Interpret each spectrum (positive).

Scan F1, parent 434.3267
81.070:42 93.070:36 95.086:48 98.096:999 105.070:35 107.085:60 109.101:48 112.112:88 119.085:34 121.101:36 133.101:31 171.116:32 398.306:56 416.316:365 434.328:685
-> The ion is C26H44NO4+. Class: Steroids and steroid derivatives. Confidence 1.00. Elutes at 603 s.
Assigned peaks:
  81.070 C6H9+
  95.086 C7H11+
  98.096 C6H12N+
  107.085 C8H11+
  109.101 C8H13+
  112.112 C7H14N+
  398.306 C26H40NO2+ loss of 2 H2O
  416.316 C26H42NO3+ loss of H2O
  434.328 precursor

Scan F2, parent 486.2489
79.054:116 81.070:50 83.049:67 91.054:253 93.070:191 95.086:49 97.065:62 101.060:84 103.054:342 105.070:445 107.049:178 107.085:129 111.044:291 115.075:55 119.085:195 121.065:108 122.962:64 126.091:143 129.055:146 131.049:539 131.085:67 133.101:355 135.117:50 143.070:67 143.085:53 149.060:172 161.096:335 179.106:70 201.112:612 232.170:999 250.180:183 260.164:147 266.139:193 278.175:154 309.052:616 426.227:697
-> The ion is C27H36NO7+. Confidence 0.98. Elutes at 606 s.
Assigned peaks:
  79.054 C6H7+
  81.070 C6H9+
  83.049 C5H7O+
  91.054 C7H7+
  93.070 C7H9+
  95.086 C7H11+
  97.065 C6H9O+
  101.060 C5H9O2+
  103.054 C8H7+
  105.070 C8H9+
  107.049 C7H7O+
  107.085 C8H11+
  111.044 C6H7O2+
  115.075 C6H11O2+
  119.085 C9H11+
  121.065 C8H9O+
  126.091 C7H12NO+
  129.055 C6H9O3+
  131.049 C9H7O+
  131.085 C10H11+
  133.101 C10H13+
  135.117 C10H15+
  143.070 C7H11O3+
  143.085 C11H11+
  149.060 C9H9O2+
  161.096 C11H13O+
  179.106 C11H15O2+
  201.112 C10H17O4+
  232.170 C15H22NO+
  250.180 C15H24NO2+
  260.164 C16H22NO2+
  266.139 C14H20NO4+
  278.175 C16H24NO3+
  426.227 C25H32NO5+ loss of C2H4O2

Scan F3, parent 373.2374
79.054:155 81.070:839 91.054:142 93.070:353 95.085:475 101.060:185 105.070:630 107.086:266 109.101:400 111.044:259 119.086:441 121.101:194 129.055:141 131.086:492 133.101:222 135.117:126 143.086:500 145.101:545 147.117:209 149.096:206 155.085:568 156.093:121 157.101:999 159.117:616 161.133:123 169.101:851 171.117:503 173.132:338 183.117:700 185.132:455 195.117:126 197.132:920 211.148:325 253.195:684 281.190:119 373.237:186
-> The ion is C23H33O4+. Confidence 1.00. Elutes at 607 s.
Assigned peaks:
  79.054 C6H7+
  81.070 C6H9+
  91.054 C7H7+
  93.070 C7H9+
  95.085 C7H11+
  101.060 C5H9O2+
  105.070 C8H9+
  107.086 C8H11+
  109.101 C8H13+
  111.044 C6H7O2+
  119.086 C9H11+
  121.101 C9H13+
  129.055 C6H9O3+
  131.086 C10H11+
  133.101 C10H13+
  135.117 C10H15+
  143.086 C11H11+
  145.101 C11H13+
  147.117 C11H15+
  149.096 C10H13O+
  155.085 C12H11+
  156.093 C12H12+•
  157.101 C12H13+
  159.117 C12H15+
  161.133 C12H17+
  169.101 C13H13+
  171.117 C13H15+
  173.132 C13H17+
  183.117 C14H15+ loss of C9H18O4
  185.132 C14H17+ loss of C9H16O4
  195.117 C15H15+ loss of C8H18O4
  197.132 C15H17+ loss of C8H16O4
  211.148 C16H19+ loss of C7H14O4
  253.195 C19H25+ loss of C4H8O4
  281.190 C20H25O+ loss of C3H8O3
  373.237 precursor

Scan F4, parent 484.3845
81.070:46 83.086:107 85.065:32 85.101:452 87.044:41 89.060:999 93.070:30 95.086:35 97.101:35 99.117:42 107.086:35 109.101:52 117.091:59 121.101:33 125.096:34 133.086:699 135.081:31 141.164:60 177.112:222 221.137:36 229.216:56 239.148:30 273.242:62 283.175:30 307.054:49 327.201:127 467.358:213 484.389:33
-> Likely formula C24H50O8 ([M+NH4]+, ion C24H54NO8+). Class: Organooxygen compounds. Confidence 0.99. Elutes at 610 s.
Assigned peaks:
  81.070 C6H9+
  83.086 C6H11+
  85.101 C6H13+
  87.044 C4H7O2+
  89.060 C4H9O2+
  99.117 C7H15+
  109.101 C8H13+
  117.091 C6H13O2+
  133.086 C6H13O3+
  141.164 C10H21+
  177.112 C8H17O4+
  229.216 C14H29O2+
  327.201 C14H31O8+ loss of C10H23N
  467.358 C24H51O8+ loss of NH3
  484.389 precursor
Ranked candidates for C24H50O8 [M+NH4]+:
  0.50 CCCCCCCCCCOCCOCCOCCOCCOCCOCCOCCO
  0.50 none of these

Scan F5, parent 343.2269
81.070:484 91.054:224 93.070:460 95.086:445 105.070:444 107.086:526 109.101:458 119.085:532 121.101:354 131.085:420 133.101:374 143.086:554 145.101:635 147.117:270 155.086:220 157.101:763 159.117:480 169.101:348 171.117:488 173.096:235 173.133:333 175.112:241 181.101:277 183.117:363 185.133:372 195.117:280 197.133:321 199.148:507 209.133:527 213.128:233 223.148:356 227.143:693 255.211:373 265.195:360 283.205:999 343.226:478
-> The ion is C22H31O3+. Confidence 1.00. Elutes at 610 s.
Assigned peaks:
  81.070 C6H9+
  91.054 C7H7+
  93.070 C7H9+
  95.086 C7H11+
  105.070 C8H9+
  107.086 C8H11+
  109.101 C8H13+
  119.085 C9H11+
  121.101 C9H13+
  131.085 C10H11+
  133.101 C10H13+
  143.086 C11H11+
  145.101 C11H13+ loss of C11H18O3
  147.117 C11H15+ loss of C11H16O3
  155.086 C12H11+ loss of C10H20O3
  157.101 C12H13+ loss of C10H18O3
  159.117 C12H15+ loss of C10H16O3
  169.101 C13H13+ loss of C9H18O3
  171.117 C13H15+ loss of C9H16O3
  173.096 C12H13O+ loss of C10H18O2
  173.133 C13H17+ loss of C9H14O3
  175.112 C12H15O+ loss of C10H16O2
  181.101 C14H13+ loss of C8H18O3
  183.117 C14H15+ loss of C8H16O3
  185.133 C14H17+ loss of C8H14O3
  195.117 C15H15+ loss of C7H16O3
  197.133 C15H17+ loss of C7H14O3
  199.148 C15H19+ loss of C7H12O3
  209.133 C16H17+ loss of C6H14O3
  213.128 C15H17O+ loss of C7H14O2
  223.148 C17H19+ loss of C5H12O3
  227.143 C16H19O+ loss of C6H12O2
  255.211 C19H27+ loss of C3H4O3
  265.195 C20H25+ loss of C2H6O3
  283.205 C20H27O+ loss of C2H4O2
  343.226 precursor

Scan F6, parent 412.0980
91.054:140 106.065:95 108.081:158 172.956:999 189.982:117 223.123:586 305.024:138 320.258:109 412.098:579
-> Likely formula C22H19Cl2N3O ([M+H]+, ion C22H20Cl2N3O+). Confidence 0.97. Elutes at 611 s.
Assigned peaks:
  91.054 C7H7+
  106.065 C7H8N+
  108.081 C7H10N+
  172.956 C7H3Cl2O+
  189.982 C7H6Cl2NO+
  223.123 C15H15N2+ loss of C7H5Cl2NO
  305.024 C15H11Cl2N2O+ loss of C7H9N
  412.098 precursor

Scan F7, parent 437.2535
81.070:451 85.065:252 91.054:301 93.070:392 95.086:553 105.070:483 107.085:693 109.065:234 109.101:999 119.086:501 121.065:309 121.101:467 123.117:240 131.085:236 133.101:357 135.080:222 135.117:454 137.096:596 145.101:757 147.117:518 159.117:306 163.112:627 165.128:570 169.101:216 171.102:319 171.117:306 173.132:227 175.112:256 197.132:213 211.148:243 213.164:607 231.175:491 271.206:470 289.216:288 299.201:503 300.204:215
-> The ion is C24H37O7+. Confidence 0.98. Elutes at 611 s.
Assigned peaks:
  81.070 C6H9+
  85.065 C5H9O+
  91.054 C7H7+
  93.070 C7H9+
  95.086 C7H11+
  105.070 C8H9+
  107.085 C8H11+
  109.065 C7H9O+
  109.101 C8H13+
  119.086 C9H11+
  121.065 C8H9O+
  121.101 C9H13+
  123.117 C9H15+
  131.085 C10H11+
  133.101 C10H13+
  135.080 C9H11O+
  135.117 C10H15+
  137.096 C9H13O+
  145.101 C11H13+
  147.117 C11H15+
  159.117 C12H15+
  163.112 C11H15O+
  165.128 C11H17O+
  169.101 C13H13+
  171.102 C9H15O3+
  171.117 C13H15+
  173.132 C13H17+
  175.112 C12H15O+
  197.132 C15H17+
  211.148 C16H19+
  213.164 C16H21+
  231.175 C16H23O+
  271.206 C19H27O+ loss of C5H10O6
  289.216 C19H29O2+ loss of C5H8O5
  299.201 C20H27O2+ loss of C4H10O5

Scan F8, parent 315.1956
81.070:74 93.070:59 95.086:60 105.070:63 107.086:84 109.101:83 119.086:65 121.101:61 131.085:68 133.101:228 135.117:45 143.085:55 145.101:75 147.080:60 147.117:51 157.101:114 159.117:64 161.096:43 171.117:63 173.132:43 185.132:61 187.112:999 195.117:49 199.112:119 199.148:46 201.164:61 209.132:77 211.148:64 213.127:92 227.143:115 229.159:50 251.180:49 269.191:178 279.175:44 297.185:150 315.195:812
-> The ion is C20H27O3+. Confidence 0.99. Elutes at 612 s.
Assigned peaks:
  81.070 C6H9+
  93.070 C7H9+
  95.086 C7H11+
  105.070 C8H9+
  107.086 C8H11+
  109.101 C8H13+
  119.086 C9H11+ loss of C11H16O3
  121.101 C9H13+ loss of C11H14O3
  131.085 C10H11+ loss of C10H16O3
  133.101 C10H13+ loss of C10H14O3
  135.117 C10H15+ loss of C10H12O3
  143.085 C11H11+ loss of C9H16O3
  145.101 C11H13+ loss of C9H14O3
  147.080 C10H11O+ loss of C10H16O2
  147.117 C11H15+ loss of C9H12O3
  157.101 C12H13+ loss of C8H14O3
  159.117 C12H15+ loss of C8H12O3
  161.096 C11H13O+ loss of C9H14O2
  171.117 C13H15+ loss of C7H12O3
  173.132 C13H17+ loss of C7H10O3
  185.132 C14H17+ loss of C6H10O3
  187.112 C13H15O+ loss of C7H12O2
  195.117 C15H15+ loss of C5H12O3
  199.112 C14H15O+ loss of C6H12O2
  199.148 C15H19+ loss of C5H8O3
  201.164 C15H21+ loss of C5H6O3
  209.132 C16H17+ loss of C4H10O3
  211.148 C16H19+ loss of C4H8O3
  213.127 C15H17O+ loss of C5H10O2
  227.143 C16H19O+ loss of C4H8O2
  229.159 C16H21O+ loss of C4H6O2
  251.180 C19H23+ loss of CH2O2 + H2O
  269.191 C19H25O+ loss of CH2O2
  279.175 C20H23O+ loss of 2 H2O
  297.185 C20H25O2+ loss of H2O
  315.195 precursor
Ranked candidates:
  0.07 CC(C)c1ccc2c(c1)C(=O)CC1C(C)(C(=O)O)CCCC21C as [M+H]+
  0.06 CC(C)(O)c1ccc2c(c1)C(O)CC1C(C)(C(=O)O)CCCC21C as [M+H-H2O]+
  0.06 CC(C)c1ccc2c(c1)C(OO)CC1C(C)(C(=O)O)CCCC21C as [M+H-H2O]+
  0.04 12-Oxograndiflorenic acid, C=C1CC23CCC4C(C)(C(=O)O)CCCC4(C)C2=CC(=O)C1C3 as [M+H]+
  0.77 none of these

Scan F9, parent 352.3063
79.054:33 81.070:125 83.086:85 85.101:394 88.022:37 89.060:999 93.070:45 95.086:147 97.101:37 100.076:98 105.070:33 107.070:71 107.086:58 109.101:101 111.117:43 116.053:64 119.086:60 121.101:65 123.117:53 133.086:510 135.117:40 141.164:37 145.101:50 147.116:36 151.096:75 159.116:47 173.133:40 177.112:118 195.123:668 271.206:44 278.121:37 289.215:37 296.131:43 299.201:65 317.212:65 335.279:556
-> Likely formula C18H38O5 ([M+NH4]+, ion C18H42NO5+). Confidence 0.94. Elutes at 612 s.
Assigned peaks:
  81.070 C6H9+
  83.086 C6H11+
  85.101 C6H13+
  93.070 C7H9+
  95.086 C7H11+
  107.070 C4H11O3+
  107.086 C8H11+
  109.101 C8H13+
  111.117 C8H15+
  119.086 C9H11+
  121.101 C9H13+
  123.117 C9H15+
  135.117 C10H15+
  145.101 C11H13+
  151.096 C6H15O4+
  159.116 C12H15+ loss of C6H27NO5
  195.123 C8H19O5+ loss of C10H23N
  335.279 C18H39O5+ loss of NH3
Ranked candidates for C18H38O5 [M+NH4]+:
  0.37 2-[2-[2-(2-decoxyethoxy)ethoxy]ethoxy]ethanol, CCCCCCCCCCOCCOCCOCCOCCO
  0.05 2-[2-[2-[2-(8-methylnonoxy)ethoxy]ethoxy]ethoxy]ethanol, CC(C)CCCCCCCOCCOCCOCCOCCO
  0.58 none of these

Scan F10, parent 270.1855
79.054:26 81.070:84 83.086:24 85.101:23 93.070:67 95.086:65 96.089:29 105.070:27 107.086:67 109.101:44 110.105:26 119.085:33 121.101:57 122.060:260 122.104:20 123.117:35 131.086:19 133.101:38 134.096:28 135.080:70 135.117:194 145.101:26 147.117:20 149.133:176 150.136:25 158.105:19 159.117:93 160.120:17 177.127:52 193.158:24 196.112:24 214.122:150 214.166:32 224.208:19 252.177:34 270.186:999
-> The ion is C18H24NO+. Confidence 0.98. Elutes at 613 s.
Assigned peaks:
  79.054 C6H7+ loss of C12H17NO
  81.070 C6H9+ loss of C12H15NO
  83.086 C6H11+ loss of C12H13NO
  85.101 C6H13+ loss of C12H11NO
  93.070 C7H9+ loss of C11H15NO
  95.086 C7H11+ loss of C11H13NO
  105.070 C8H9+ loss of C10H15NO
  107.086 C8H11+ loss of C10H13NO
  109.101 C8H13+ loss of C10H11NO
  119.085 C9H11+ loss of C9H13NO
  121.101 C9H13+ loss of C9H11NO
  122.060 C7H8NO+ loss of C11H16
  123.117 C9H15+ loss of C9H9NO
  131.086 C10H11+ loss of C8H13NO
  133.101 C10H13+ loss of C8H11NO
  134.096 C9H12N+ loss of C9H12O
  135.080 C9H11O+ loss of C9H13N
  135.117 C10H15+ loss of C8H9NO
  145.101 C11H13+ loss of C7H11NO
  147.117 C11H15+ loss of C7H9NO
  149.133 C11H17+ loss of C7H7NO
  159.117 C12H15+ loss of C6H9NO
  177.127 C12H17O+ loss of C6H7N
  193.158 C13H21O+ loss of C5H3N
  196.112 C14H14N+ loss of C4H10O
  214.122 C14H16NO+ loss of C4H8
  270.186 precursor

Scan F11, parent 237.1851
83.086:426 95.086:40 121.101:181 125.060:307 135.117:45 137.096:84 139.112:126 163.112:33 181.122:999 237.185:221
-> Likely formula C15H24O2 ([M+H]+, ion C15H25O2+). Confidence 0.98. Elutes at 614 s.
Assigned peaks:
  83.086 C6H11+ loss of C9H14O2
  121.101 C9H13+ loss of C6H12O2
  125.060 C7H9O2+ loss of C8H16
  135.117 C10H15+ loss of C5H10O2
  137.096 C9H13O+ loss of C6H12O
  139.112 C9H15O+ loss of C6H10O
  181.122 C11H17O2+ loss of C4H8
  237.185 precursor
Ranked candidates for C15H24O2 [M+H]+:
  0.10 BHT-OH, CC1(O)C=C(C(C)(C)C)C(=O)C(C(C)(C)C)=C1
  0.90 none of these

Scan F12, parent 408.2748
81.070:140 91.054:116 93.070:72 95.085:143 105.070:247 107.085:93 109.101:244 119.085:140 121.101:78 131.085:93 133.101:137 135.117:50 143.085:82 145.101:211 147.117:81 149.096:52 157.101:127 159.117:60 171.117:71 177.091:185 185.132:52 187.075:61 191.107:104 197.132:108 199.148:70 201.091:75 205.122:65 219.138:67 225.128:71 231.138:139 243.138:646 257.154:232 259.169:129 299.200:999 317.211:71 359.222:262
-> Likely formula C23H34O5 ([M+NH4]+, ion C23H38NO5+). Confidence 1.00. Elutes at 614 s.
Assigned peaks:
  81.070 C6H9+
  91.054 C7H7+
  93.070 C7H9+
  95.085 C7H11+
  105.070 C8H9+
  107.085 C8H11+
  109.101 C8H13+
  119.085 C9H11+
  121.101 C9H13+
  131.085 C10H11+
  133.101 C10H13+
  135.117 C10H15+
  143.085 C11H11+
  145.101 C11H13+
  147.117 C11H15+
  149.096 C10H13O+
  157.101 C12H13+
  159.117 C12H15+
  171.117 C13H15+
  177.091 C11H13O2+
  185.132 C14H17+
  187.075 C12H11O2+
  191.107 C12H15O2+
  197.132 C15H17+
  199.148 C15H19+
  201.091 C13H13O2+
  205.122 C13H17O2+
  219.138 C14H19O2+ loss of C9H19NO3
  231.138 C15H19O2+ loss of C8H19NO3
  259.169 C17H23O2+ loss of C6H15NO3
  299.200 C20H27O2+ loss of C3H11NO3
  317.211 C20H29O3+ loss of C3H9NO2
  359.222 C22H31O4+ loss of CH7NO

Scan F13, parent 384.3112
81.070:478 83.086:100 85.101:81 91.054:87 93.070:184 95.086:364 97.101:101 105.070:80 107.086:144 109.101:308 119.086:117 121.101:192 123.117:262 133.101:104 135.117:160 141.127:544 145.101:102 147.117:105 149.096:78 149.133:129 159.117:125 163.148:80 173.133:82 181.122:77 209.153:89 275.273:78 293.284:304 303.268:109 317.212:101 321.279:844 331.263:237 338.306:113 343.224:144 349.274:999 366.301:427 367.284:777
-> The ion is C22H42NO4+. Confidence 0.99. Elutes at 615 s.
Assigned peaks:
  81.070 C6H9+
  83.086 C6H11+
  85.101 C6H13+
  91.054 C7H7+
  93.070 C7H9+
  95.086 C7H11+
  97.101 C7H13+
  105.070 C8H9+
  107.086 C8H11+
  109.101 C8H13+
  119.086 C9H11+
  121.101 C9H13+
  123.117 C9H15+
  133.101 C10H13+
  135.117 C10H15+
  141.127 C9H17O+
  145.101 C11H13+
  147.117 C11H15+
  149.096 C10H13O+
  149.133 C11H17+
  159.117 C12H15+
  163.148 C12H19+
  173.133 C13H17+
  181.122 C11H17O2+
  209.153 C13H21O2+ loss of C9H21NO2
  275.273 C20H35+ loss of C2H7NO4
  293.284 C20H37O+ loss of C2H5NO3
  303.268 C21H35O+ loss of CH7NO3
  321.279 C21H37O2+ loss of CH5NO2
  331.263 C22H35O2+ loss of 2 H2O + NH3
  338.306 C21H40NO2+ loss of CH2O2
  349.274 C22H37O3+ loss of H2O + NH3
  366.301 C22H40NO3+ loss of H2O
  367.284 C22H39O4+ loss of NH3

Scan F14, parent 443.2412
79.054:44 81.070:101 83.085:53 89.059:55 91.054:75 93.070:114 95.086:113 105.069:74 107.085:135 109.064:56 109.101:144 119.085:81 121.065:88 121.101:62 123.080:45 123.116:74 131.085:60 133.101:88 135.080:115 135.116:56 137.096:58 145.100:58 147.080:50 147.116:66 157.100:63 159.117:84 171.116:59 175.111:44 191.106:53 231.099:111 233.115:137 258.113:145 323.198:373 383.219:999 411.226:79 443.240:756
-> Likely formula C24H36O6 ([M+Na]+, ion C24H36NaO6+). Confidence 0.98. Elutes at 617 s.
Assigned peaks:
  79.054 C6H7+
  81.070 C6H9+
  83.085 C6H11+
  91.054 C7H7+
  93.070 C7H9+
  95.086 C7H11+
  105.069 C8H9+
  107.085 C8H11+
  109.064 C7H9O+
  109.101 C8H13+
  119.085 C9H11+
  121.065 C8H9O+
  121.101 C9H13+
  123.080 C8H11O+
  123.116 C9H15+
  131.085 C10H11+
  133.101 C10H13+
  135.080 C9H11O+
  135.116 C10H15+
  137.096 C9H13O+
  145.100 C11H13+
  147.080 C10H11O+
  147.116 C11H15+
  157.100 C12H13+
  159.117 C12H15+
  171.116 C13H15+
  175.111 C12H15O+
  191.106 C12H15O2+
  231.099 C12H16NaO3+
  233.115 C12H18NaO3+
  323.198 C20H28NaO2+ loss of C4H8O4
  383.219 C22H32NaO4+ loss of C2H4O2
  443.240 precursor

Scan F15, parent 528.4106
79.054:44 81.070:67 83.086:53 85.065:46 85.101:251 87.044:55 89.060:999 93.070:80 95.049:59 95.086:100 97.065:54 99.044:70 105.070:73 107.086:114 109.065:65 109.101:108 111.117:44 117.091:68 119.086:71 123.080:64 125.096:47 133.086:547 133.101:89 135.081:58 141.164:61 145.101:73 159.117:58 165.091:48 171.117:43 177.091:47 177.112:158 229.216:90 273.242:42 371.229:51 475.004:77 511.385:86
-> Likely formula C26H54O9 ([M+NH4]+, ion C26H58NO9+). Confidence 0.96. Elutes at 621 s.
Assigned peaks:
  79.054 C6H7+
  81.070 C6H9+
  83.086 C6H11+
  85.065 C5H9O+
  85.101 C6H13+
  87.044 C4H7O2+
  89.060 C4H9O2+
  93.070 C7H9+
  95.049 C6H7O+
  95.086 C7H11+
  97.065 C6H9O+
  99.044 C5H7O2+
  105.070 C8H9+
  107.086 C8H11+
  109.065 C7H9O+
  109.101 C8H13+
  111.117 C8H15+
  117.091 C6H13O2+
  119.086 C9H11+
  123.080 C8H11O+
  125.096 C8H13O+
  133.086 C6H13O3+
  133.101 C10H13+
  135.081 C9H11O+
  141.164 C10H21+
  145.101 C11H13+
  159.117 C12H15+
  165.091 C10H13O2+
  171.117 C13H15+
  177.091 C11H13O2+
  177.112 C8H17O4+
  229.216 C14H29O2+
  273.242 C16H33O3+
  511.385 C26H55O9+ loss of NH3
Ranked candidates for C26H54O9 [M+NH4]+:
  0.46 CCCCCCCCCCOCCOCCOCCOCCOCCOCCOCCOCCO
  0.05 CC(C)CCCCCCCOCCOCCOCCOCCOCCOCCOCCOCCO
  0.49 none of these

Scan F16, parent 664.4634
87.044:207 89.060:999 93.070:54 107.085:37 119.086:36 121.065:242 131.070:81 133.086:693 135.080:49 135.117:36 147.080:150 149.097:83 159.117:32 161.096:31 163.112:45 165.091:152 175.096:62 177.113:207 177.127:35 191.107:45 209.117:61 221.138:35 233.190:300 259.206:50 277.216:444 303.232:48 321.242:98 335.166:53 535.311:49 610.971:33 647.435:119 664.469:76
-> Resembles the [M+NH4]+ spectrum of Nonoxynol-9 (CCCCCCCCCc1ccc(OCCOCCOCCOCCOCCOCCOCCOCCOCCO)cc1, m/z 634.4525); the precursor differs by +CH2O. Likely C34H62O11, observed as [M+NH4]+. The scaffold is a hypothesis. Elutes at 623 s.
Assigned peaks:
  87.044 C4H7O2+
  89.060 C4H9O2+
  93.070 C7H9+
  119.086 C9H11+
  121.065 C8H9O+
  131.070 C6H11O3+
  133.086 C6H13O3+
  135.080 C9H11O+
  147.080 C10H11O+
  149.097 C10H13O+
  163.112 C11H15O+
  165.091 C10H13O2+
  175.096 C8H15O4+
  177.113 C8H17O4+
  191.107 C12H15O2+
  209.117 C12H17O3+
  221.138 C10H21O5+
  277.216 C18H29O2+
  303.232 C20H31O2+
  321.242 C20H33O3+
  647.435 C34H63O11+ loss of NH3
  664.469 precursor

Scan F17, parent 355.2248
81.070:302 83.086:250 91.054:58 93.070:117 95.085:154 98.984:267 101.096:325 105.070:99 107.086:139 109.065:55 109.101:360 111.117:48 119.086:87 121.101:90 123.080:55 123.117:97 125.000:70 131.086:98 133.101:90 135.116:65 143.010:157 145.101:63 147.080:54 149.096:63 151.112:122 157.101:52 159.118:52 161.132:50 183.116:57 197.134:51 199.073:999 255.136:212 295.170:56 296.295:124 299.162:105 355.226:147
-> Likely formula C16H35O6P ([M+H]+, ion C16H36O6P+). Confidence 0.94. Elutes at 623 s.
Assigned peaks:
  81.070 C6H9+
  83.086 C6H11+
  91.054 C7H7+
  93.070 C7H9+
  95.085 C7H11+
  98.984 H4O4P+
  101.096 C6H13O+
  105.070 C8H9+
  107.086 C8H11+
  109.065 C7H9O+
  109.101 C8H13+
  111.117 C8H15+
  119.086 C9H11+
  121.101 C9H13+
  123.080 C8H11O+
  123.117 C9H15+
  125.000 C2H6O4P+
  131.086 C10H11+
  133.101 C10H13+
  135.116 C10H15+
  143.010 C2H8O5P+
  145.101 C11H13+
  147.080 C10H11O+
  149.096 C10H13O+
  151.112 C10H15O+
  157.101 C12H13+ loss of C4H23O6P
  159.118 C12H15+ loss of C4H21O6P
  161.132 C12H17+ loss of C4H19O6P
  183.116 C14H15+ loss of C2H21O6P
  199.073 C6H16O5P+ loss of C10H20O
  255.136 C10H24O5P+ loss of C6H12O
  299.162 C12H28O6P+ loss of C4H8
  355.226 precursor
Ranked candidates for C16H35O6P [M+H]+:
  0.22 CCCCOCCOP(=O)(OCCCC)OCCOCCCC (in silico)
  0.78 none of these

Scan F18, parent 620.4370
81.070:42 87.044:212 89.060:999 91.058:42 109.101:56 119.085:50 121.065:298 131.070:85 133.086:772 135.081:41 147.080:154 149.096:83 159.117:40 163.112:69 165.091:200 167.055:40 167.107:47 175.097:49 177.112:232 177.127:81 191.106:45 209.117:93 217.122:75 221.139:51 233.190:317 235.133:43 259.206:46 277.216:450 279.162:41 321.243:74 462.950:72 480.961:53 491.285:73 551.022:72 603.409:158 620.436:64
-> Level 3: related to the [M+NH4]+ ion of Nonoxynol-9, CCCCCCCCCc1ccc(OCCOCCOCCOCCOCCOCCOCCOCCOCCO)cc1, with -CH2 (-14.0157 Da). That gives C32H58O10 ([M+NH4]+). Most simply one CH2 fewer (demethylated form or lower homolog), position undetermined. Treat the relationship as a lead only. Elutes at 624 s.
Assigned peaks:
  87.044 C4H7O2+
  89.060 C4H9O2+
  119.085 C9H11+
  121.065 C8H9O+
  131.070 C6H11O3+
  133.086 C6H13O3+
  135.081 C9H11O+
  147.080 C10H11O+
  149.096 C10H13O+
  163.112 C11H15O+
  165.091 C10H13O2+
  175.097 C8H15O4+
  177.112 C8H17O4+
  191.106 C12H15O2+
  209.117 C12H17O3+
  221.139 C10H21O5+
  233.190 C16H25O+
  259.206 C18H27O+
  277.216 C18H29O2+
  321.243 C20H33O3+
  491.285 C24H43O10+ loss of C8H19N
  603.409 C32H59O10+ loss of NH3
  620.436 precursor

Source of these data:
Source given for the study: environmental samples
MS platform: Q Exactive
Preparation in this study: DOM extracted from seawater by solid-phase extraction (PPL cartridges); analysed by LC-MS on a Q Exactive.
Method: Q Exactive LC-MS
Setting: coral reef
Extract: solid-phase extraction (PPL)
Material: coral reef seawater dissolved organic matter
Data set: DOM - Curacao Coral Reef
Accession: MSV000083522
